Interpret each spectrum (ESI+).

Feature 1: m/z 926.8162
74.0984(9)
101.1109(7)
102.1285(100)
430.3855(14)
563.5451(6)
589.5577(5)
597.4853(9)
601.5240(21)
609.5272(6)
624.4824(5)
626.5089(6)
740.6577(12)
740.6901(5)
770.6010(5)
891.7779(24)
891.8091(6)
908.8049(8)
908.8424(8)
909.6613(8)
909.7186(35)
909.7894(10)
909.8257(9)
The ion is C59H108NO6+. Likely class: Glycerolipids. Confidence 1.00. Elutes at 583 s.

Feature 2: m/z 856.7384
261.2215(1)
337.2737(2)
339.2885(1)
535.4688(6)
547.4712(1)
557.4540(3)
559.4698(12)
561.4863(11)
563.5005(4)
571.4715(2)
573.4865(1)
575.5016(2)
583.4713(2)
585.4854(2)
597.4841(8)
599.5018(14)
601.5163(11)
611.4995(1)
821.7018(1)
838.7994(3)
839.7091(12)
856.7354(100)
[M+NH4]+ of TG 51:5, C54H94O6 (rule-based lipid annotation). Elutes at 594 s.

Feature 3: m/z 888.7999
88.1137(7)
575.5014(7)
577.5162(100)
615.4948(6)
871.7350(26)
Ion C56H106NO6+, likely [M+NH4]+ of C56H102O6; structure open. Confidence 0.91. Elutes at 594 s.

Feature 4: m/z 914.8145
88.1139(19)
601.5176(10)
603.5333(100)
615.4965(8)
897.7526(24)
Ion C58H108NO6+, likely [M+NH4]+ of C58H104O6; structure open. Likely class: Glycerolipids. Confidence 0.99. Elutes at 596 s.

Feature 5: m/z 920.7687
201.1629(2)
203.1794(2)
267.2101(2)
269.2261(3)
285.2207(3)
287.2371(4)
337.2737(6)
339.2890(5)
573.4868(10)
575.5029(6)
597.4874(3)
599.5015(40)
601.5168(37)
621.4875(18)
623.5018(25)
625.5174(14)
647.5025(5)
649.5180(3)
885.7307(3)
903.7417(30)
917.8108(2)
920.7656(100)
Lipid: TG 56:8 (C59H98O6, [M+NH4]+). Elutes at 598 s.

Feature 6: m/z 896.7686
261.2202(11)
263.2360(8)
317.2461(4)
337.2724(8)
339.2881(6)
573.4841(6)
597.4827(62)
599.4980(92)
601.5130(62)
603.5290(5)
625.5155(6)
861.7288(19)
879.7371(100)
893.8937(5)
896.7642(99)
Assigned ions: 861.7288 C57H97O5+, 339.2881 C21H39O3+, 337.2724 C21H37O3+, 317.2461 C21H33O2+, 263.2360 C18H31O+, 261.2202 C18H29O+. Lipid: TG 54:6 (C57H98O6, [M+NH4]+). Elutes at 600 s.

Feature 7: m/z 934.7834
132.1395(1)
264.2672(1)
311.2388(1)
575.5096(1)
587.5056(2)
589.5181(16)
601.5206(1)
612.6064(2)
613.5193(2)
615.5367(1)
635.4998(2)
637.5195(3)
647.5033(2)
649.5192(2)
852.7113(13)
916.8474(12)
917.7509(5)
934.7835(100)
The ion is C60H104NO6+. Likely class: Glycerolipids. Confidence 0.99. Elutes at 607 s.

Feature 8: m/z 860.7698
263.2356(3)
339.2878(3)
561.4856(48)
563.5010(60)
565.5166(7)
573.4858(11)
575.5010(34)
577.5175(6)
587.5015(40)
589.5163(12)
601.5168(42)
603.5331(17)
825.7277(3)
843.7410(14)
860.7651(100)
Level 3: TG 51:3 | C54H98O6 | [M+NH4]+. Elutes at 615 s.

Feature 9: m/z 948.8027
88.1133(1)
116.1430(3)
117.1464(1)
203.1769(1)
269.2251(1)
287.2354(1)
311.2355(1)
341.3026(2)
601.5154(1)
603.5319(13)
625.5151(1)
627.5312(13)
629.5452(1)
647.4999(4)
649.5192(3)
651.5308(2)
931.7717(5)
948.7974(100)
The ion is C61H106NO6+. Likely class: Glycerolipids. Confidence 1.00. Elutes at 619 s.

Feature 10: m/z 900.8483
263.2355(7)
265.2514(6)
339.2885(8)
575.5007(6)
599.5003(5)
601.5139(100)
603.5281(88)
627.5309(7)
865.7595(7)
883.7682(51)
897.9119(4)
Unknown. Elutes at 621 s.

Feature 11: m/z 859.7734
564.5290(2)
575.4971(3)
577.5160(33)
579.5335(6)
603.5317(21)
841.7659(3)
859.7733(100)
Ion C55H103O6+, likely [M+H]+ of C55H102O6; structure open. Likely class: Glycerolipids. Confidence 0.98. Elutes at 634 s.

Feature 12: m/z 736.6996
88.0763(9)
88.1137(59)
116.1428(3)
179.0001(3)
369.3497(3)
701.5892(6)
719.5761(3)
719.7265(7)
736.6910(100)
No confident match or formula. Elutes at 639 s.

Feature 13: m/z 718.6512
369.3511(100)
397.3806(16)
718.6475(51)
Level 3: CE 22:4 | C49H80O2 | [M+NH4]+. Elutes at 646 s.

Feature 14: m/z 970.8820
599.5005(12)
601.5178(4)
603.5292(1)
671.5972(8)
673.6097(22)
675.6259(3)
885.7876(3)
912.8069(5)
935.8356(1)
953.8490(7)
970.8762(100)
Assigned ions: 673.6097 C44H81O4+, 599.5005 C39H67O4+. The ion is C62H116NO6+. Likely class: Glycerolipids. Confidence 0.99. Elutes at 658 s.

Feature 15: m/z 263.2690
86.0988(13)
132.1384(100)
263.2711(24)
The ion is C14H35N2O2+. Likely class: Organonitrogen compounds. Another ion of the same compound would help confirm this. Confidence 0.92. Elutes at 658 s.

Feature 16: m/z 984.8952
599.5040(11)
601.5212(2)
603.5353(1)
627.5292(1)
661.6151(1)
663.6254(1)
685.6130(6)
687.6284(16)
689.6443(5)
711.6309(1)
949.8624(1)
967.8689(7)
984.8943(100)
Lipid: TG 60:4 (C63H114O6, [M+NH4]+). Elutes at 668 s.

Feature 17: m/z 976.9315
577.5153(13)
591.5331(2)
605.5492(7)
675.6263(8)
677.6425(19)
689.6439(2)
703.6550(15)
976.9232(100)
[M+NH4]+ of TG 59:1, C62H118O6 (rule-based lipid annotation). Elutes at 697 s.

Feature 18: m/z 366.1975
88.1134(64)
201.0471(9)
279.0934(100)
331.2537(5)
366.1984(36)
Unassigned. Elutes at 719 s.

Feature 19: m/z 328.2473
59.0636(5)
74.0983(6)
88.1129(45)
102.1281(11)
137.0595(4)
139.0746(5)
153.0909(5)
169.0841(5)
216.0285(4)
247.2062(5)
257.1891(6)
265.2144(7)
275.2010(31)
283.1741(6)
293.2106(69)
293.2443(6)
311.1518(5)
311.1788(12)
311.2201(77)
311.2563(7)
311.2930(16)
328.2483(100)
Tentative composition C18H34NO4+. Confidence 0.79. Elutes at 865 s.

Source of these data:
Run type: pooled QC
Study: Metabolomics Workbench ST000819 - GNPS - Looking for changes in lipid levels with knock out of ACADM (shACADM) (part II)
